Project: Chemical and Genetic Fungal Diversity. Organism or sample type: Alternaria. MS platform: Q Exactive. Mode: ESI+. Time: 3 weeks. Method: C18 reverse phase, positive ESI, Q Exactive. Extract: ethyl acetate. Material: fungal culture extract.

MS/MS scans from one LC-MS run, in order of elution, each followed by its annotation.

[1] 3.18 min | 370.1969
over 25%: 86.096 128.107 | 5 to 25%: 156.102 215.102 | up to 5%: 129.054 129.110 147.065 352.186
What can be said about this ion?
Ion C17H28N3O6+, likely [M+H]+ of C17H27N3O6; structure open. Class: Carboxylic acids and derivatives.

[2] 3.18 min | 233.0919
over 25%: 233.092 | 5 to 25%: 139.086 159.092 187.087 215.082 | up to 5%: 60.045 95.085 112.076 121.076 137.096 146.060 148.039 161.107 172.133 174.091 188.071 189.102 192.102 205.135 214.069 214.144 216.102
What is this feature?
Ion C12H13N2O3+, likely [M+H]+ of C12H12N2O3; structure open.

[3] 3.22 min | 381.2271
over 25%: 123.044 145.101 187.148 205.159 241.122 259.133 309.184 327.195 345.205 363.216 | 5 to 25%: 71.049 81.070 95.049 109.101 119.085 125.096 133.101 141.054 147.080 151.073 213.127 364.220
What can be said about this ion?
The ion is C21H33O6+.

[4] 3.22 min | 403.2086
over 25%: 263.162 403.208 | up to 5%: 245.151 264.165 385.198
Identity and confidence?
Ion C21H32NaO6+, likely [M+Na]+ of C21H32O6; structure open.

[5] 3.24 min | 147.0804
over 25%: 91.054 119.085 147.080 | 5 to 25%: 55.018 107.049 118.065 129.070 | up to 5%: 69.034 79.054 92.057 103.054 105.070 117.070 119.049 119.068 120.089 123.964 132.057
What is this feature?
The ion is C10H11O+.

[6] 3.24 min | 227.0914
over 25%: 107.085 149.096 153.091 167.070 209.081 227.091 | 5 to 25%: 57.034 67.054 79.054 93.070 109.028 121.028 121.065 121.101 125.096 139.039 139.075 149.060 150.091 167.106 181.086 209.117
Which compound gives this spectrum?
Ion C11H15O5+, likely [M+H]+ of C11H14O5; structure open. Class: Pyrans.

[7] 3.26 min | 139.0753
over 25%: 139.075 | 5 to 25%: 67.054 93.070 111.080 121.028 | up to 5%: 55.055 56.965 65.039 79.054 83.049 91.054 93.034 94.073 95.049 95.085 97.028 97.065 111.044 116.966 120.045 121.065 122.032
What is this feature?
The ion is C8H11O2+. Possibly an in-source product of 6.

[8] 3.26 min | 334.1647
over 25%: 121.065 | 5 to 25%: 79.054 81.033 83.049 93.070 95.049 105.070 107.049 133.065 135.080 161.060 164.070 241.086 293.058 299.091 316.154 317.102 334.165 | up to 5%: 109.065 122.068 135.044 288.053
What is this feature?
The ion is C18H24NO5+.

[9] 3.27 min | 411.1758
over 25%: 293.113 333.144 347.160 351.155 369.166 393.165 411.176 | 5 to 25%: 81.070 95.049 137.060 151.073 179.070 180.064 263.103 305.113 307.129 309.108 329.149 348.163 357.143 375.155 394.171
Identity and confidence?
Ion C19H27N2O8+; neutral C19H26N2O8, RDBE 8; structure open.

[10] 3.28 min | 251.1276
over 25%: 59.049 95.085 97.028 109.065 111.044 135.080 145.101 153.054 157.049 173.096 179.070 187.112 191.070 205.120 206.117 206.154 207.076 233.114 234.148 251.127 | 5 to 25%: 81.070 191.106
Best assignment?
Ion C14H19O4+, likely [M+H]+ of C14H18O4; structure open.

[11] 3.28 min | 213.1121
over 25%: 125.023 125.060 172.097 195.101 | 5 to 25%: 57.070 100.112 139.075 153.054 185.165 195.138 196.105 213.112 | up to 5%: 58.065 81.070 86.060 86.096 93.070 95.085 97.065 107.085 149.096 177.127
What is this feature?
Ion C11H17O4+, likely [M+H]+ of C11H16O4; structure open.

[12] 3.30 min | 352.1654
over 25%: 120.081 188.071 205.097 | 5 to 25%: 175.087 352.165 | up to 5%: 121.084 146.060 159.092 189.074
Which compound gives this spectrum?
H-phe-trp-oh, C20H21N3O3, [M+H]+, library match (level 2). SMILES NC(Cc1ccccc1)C(=O)NC(Cc1c[nH]c2ccccc12)C(=O)O

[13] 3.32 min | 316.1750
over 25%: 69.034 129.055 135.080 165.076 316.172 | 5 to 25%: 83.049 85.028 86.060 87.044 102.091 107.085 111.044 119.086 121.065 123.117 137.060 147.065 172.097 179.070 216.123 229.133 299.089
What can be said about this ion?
The ion is C15H26NO6+.

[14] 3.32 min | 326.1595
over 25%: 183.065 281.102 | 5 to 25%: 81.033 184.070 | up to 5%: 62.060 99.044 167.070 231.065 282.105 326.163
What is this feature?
The ion is C16H24NO6+.

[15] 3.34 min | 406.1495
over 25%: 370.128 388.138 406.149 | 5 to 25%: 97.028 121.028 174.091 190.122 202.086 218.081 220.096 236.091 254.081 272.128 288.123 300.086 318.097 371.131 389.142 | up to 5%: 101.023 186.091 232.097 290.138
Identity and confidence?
Ion C20H24NO8+, likely [M+H]+ of C20H23NO8; structure open.

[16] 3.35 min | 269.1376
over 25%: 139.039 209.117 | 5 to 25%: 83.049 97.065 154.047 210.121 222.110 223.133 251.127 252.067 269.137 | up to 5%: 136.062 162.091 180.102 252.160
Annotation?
Ion C14H21O5+, likely [M+H]+ of C14H20O5; structure open.

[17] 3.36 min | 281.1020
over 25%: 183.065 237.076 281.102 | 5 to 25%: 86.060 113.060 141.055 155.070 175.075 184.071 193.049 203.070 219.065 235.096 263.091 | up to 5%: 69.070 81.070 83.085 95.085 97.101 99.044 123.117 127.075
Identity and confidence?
The ion is C14H17O6+.

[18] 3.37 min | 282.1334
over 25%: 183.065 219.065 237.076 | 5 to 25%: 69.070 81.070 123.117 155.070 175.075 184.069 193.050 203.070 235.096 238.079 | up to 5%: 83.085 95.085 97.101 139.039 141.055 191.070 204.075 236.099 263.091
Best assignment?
Ion C14H20NO5+, likely [M+NH4]+ of C14H16O5; structure open.

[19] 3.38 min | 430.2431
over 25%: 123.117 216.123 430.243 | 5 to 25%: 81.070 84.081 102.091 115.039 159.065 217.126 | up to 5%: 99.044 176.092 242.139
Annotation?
The ion is C21H36NO8+. Class: Carboxylic acids and derivatives.

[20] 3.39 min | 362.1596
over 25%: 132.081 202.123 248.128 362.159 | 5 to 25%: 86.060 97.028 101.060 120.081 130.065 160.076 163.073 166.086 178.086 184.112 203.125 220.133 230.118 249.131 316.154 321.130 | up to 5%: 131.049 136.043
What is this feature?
Ion C19H24NO6+, likely [M+H]+ of C19H23NO6; structure open. Class: Carboxylic acids and derivatives.

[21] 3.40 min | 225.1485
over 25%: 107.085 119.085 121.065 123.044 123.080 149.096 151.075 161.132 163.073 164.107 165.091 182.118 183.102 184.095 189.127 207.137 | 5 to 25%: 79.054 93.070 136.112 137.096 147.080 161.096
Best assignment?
The ion is C13H21O3+.

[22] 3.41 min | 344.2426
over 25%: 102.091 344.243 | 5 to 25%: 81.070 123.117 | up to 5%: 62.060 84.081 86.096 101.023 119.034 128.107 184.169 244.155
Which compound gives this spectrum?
Ion C18H34NO5+, likely [M+H]+ of C18H33NO5; structure open.
Ranked candidates for C18H33NO5 [M+H]+: CCCOC(=O)CCC(=O)OC1CC(C)(C)N(CCO)C(C)(C)C1 (in silico) (0.07); CC(C)OC(=O)CCC(=O)OC1CC(C)(C)N(CCO)C(C)(C)C1 (in silico) (0.04); other (0.89)

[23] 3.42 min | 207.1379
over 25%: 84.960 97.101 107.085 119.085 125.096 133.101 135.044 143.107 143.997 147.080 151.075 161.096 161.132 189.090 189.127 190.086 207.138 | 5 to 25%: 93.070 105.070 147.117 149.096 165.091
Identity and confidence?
The ion is best explained as C13H19O2+. Co-elutes with 21, which gives this ion as a fragment: possibly formed in the source.

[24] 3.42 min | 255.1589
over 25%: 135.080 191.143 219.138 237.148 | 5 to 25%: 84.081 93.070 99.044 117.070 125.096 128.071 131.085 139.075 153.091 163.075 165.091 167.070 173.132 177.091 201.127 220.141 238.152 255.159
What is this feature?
Level 4: C14H23O4+.

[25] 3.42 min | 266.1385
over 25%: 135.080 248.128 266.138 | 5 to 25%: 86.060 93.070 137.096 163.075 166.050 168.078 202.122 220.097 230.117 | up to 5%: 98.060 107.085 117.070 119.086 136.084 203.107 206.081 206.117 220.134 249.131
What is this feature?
The ion is C14H20NO4+.
